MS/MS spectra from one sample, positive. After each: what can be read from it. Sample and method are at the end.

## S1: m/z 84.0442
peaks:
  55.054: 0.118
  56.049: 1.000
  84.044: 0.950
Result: Ion formula C4H6NO+; adduct and structure open. Possibly formed in the source. Estimated probability 0.99. Retention time: 0.5 min. CE 50.
Peak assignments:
- 84.044 C4H6NO+ (precursor)
- 56.049 C3H6N+ (loss of CO)

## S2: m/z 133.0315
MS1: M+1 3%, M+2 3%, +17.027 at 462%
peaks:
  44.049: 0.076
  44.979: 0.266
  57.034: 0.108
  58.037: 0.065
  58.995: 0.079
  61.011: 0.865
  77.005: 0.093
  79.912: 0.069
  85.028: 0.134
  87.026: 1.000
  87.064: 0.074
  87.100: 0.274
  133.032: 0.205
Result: Ion formula probably C5H9O2S+. Estimated probability 0.76. Retention time: 0.6 min. CE 50.
Peak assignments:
- 133.032 C5H9O2S+ (precursor)
- 87.026 C4H7S+ (loss of CH2O2)
- 85.028 C4H5O2+ (loss of CH4S)
- 77.005 C2H5OS+ (loss of C3H4O)
- 61.011 C2H5S+ (loss of C3H4O2)
- 58.995 C2H3S+ (loss of C3H6O2)
- 57.034 C3H5O+ (loss of C2H4OS)
- 44.979 CHS+ (loss of C4H8O2)

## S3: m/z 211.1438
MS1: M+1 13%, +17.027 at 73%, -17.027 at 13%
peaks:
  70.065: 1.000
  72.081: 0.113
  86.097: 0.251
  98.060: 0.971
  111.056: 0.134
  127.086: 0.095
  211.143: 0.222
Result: Ion formula C11H19N2O2+; adduct and structure open. Likely class: Carboxylic acids and derivatives. Estimated probability 1.00. Retention time: 0.6 min. CE 50.
Peak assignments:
- 211.143 C11H19N2O2+ (precursor)
- 127.086 C6H11N2O+ (loss of C5H8O)
- 111.056 C5H7N2O+
- 98.060 C5H8NO+
- 86.097 C5H12N+
- 72.081 C4H10N+
- 70.065 C4H8N+

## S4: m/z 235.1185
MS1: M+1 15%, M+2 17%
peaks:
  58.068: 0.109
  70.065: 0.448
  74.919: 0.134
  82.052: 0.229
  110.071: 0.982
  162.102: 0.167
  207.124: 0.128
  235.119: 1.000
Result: C11H14N4O2, [M+H]+: Cyclo(his-pro) or an isomer (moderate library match). O=C1NC(Cc2cnc[nH]2)C(=O)N2CCCC12. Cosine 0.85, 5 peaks. Retention time: 0.6 min. CE 50.
Peak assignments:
- 235.119 C11H15N4O2+ (precursor)
- 207.124 C10H15N4O+ (loss of CO)
- 162.102 C9H12N3+ (loss of C2H3NO2)
- 110.071 C5H8N3+
- 70.065 C4H8N+

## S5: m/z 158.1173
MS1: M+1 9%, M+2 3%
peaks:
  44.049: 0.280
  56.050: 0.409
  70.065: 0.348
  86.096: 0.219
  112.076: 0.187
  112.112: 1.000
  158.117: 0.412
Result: C8H16NO2+; most likely C8H15NO2 as [M+H]+. No structure assigned. Likely class: Carboxylic acids and derivatives. Estimated probability 0.85. Retention time: 0.6 min. CE 50.
Structure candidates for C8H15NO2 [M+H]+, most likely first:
- 0.15 2-(ethenylamino)-4-methylpentanoic acid, C=CNC(CC(C)C)C(=O)O
- 0.09 2-methyl-4-(2-methylpropyl)-1,3-oxazolidin-5-one, CC(C)CC1NC(C)OC1=O
- 0.06 2-(pentylideneamino)propanoic acid, CCCCC=NC(C)C(=O)O
- 0.05 C=CNC(C(=O)O)C(C)CC (in silico)
- 0.65 none of these
Peak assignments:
- 158.117 C8H16NO2+ (precursor)
- 112.112 C7H14N+ (loss of CH2O2)
- 112.076 C6H10NO+ (loss of C2H6O)
- 86.096 C5H12N+ (loss of C3H4O2)
- 70.065 C4H8N+ (loss of C4H8O2)
- 56.050 C3H6N+
- 44.049 C2H6N+

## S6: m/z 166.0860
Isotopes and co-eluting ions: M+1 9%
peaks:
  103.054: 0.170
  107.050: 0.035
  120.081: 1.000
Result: Neutral formula C9H11NO2 ([M+H]+); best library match Phenylalanine, SMILES NC(Cc1ccccc1)C(=O)O. Retention time: 0.6 min. CE 50.
Peak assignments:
- 120.081 C8H10N+ (loss of CH2O2)
- 107.050 C7H7O+ (loss of C2H5NO)
- 103.054 C8H7+ (loss of CH5NO2)

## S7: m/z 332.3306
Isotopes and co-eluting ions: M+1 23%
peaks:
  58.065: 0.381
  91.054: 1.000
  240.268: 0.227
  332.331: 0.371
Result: [M]+ of C23H42N: Benzyl-dimethyl-tetradecylammonium, CCCCCCCCCCCCCC[N+](C)(C)Cc1ccccc1, or an isomer much like it. Likely class: Benzene and substituted derivatives. Estimated probability 0.97. Retention time: 0.6 min. CE 50.
Structure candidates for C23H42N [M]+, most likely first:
- 0.97 Benzyl-dimethyl-tetradecylammonium, CCCCCCCCCCCCCC[N+](C)(C)Cc1ccccc1
- 0.03 none of these
Peak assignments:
- 332.331 C23H42N+ (precursor)
- 240.268 C16H34N+ (loss of C7H8)
- 91.054 C7H7+
- 58.065 C3H8N+

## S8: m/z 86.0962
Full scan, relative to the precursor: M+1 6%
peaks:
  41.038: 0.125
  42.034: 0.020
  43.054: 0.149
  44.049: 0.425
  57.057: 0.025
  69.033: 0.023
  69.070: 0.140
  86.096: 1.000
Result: Ion formula C5H12N+; adduct and structure open. Possibly formed in the source. Estimated probability 1.00. Retention time: 0.6 min. CE 50.
Peak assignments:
- 86.096 C5H12N+ (precursor)
- 69.070 C5H9+ (loss of NH3)
- 44.049 C2H6N+ (loss of C3H6)
- 43.054 C3H7+ (loss of C2H5N)
- 42.034 C2H4N+ (loss of C3H8)
- 41.038 C3H5+ (loss of C2H7N)

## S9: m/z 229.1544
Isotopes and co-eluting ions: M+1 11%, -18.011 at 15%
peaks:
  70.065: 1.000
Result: Ion formula C11H21N2O3+; adduct and structure open. Estimated probability 0.95. Retention time: 0.6 min. CE 50.
Structure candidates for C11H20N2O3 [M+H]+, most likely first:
- 0.11 Pro-ile, CCC(C)C(NC(=O)C1CCCN1)C(=O)O
- 0.89 none of these
Peak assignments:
- 70.065 C4H8N+

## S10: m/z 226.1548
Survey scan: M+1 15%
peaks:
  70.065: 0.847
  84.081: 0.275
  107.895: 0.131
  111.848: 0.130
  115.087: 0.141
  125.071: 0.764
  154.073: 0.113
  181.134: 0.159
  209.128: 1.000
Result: C11H20N3O2+; most likely C11H19N3O2 as [M+H]+. No structure assigned. Estimated probability 0.81. Retention time: 0.6 min. CE 50.
Structure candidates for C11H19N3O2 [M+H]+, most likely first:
- 0.30 NCCCCC1NC(=O)C2CCCN2C1=O
- 0.70 none of these
Peak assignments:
- 209.128 C11H17N2O2+ (loss of NH3)
- 181.134 C10H17N2O+ (loss of CH3NO)
- 154.073 C7H10N2O2+•
- 125.071 C6H9N2O+
- 115.087 C5H11N2O+
- 84.081 C5H10N+
- 70.065 C4H8N+

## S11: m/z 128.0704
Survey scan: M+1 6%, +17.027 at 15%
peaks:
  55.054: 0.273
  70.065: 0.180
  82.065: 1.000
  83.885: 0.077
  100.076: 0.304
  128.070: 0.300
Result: Ion formula C6H10NO2+; adduct and structure open. Estimated probability 1.00. Retention time: 0.6 min. CE 50.
Structure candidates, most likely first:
- 0.31 O=C(O)C1=NCCCC1 as [M+H]+
- 0.07 Isoguvacine, O=C(O)C1=CCNCC1 as [M+H]+
- 0.04 O=C(O)C1CCC(O)CN1 as [M+H-H2O]+
- 0.04 4-Methylene-proline, C=C1CNC(C(=O)O)C1 as [M+H]+
- 0.54 none of these
Peak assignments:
- 128.070 C6H10NO2+ (precursor)
- 100.076 C5H10NO+ (loss of CO)
- 82.065 C5H8N+ (loss of CH2O2)
- 70.065 C4H8N+ (loss of C2H2O2)
- 55.054 C4H7+ (loss of C2H3NO2)

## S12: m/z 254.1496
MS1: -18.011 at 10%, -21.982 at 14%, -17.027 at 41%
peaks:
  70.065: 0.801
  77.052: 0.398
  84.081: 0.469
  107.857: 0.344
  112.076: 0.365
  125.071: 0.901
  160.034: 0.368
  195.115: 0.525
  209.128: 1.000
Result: Ion formula C12H20N3O3+; adduct and structure open. Estimated probability 0.92. Retention time: 0.6 min. CE 50.
Peak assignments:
- 209.128 C11H17N2O2+ (loss of CH3NO)
- 125.071 C6H9N2O+
- 112.076 C6H10NO+
- 84.081 C5H10N+
- 70.065 C4H8N+

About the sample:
Organism or sample type: Escherichia coli
Acquired on: Thermo Orbitrap Exploris 240
Material: culture supernatant
Time: 4 h
Treatment: untreated growth control
Strain: clinical isolate
Title: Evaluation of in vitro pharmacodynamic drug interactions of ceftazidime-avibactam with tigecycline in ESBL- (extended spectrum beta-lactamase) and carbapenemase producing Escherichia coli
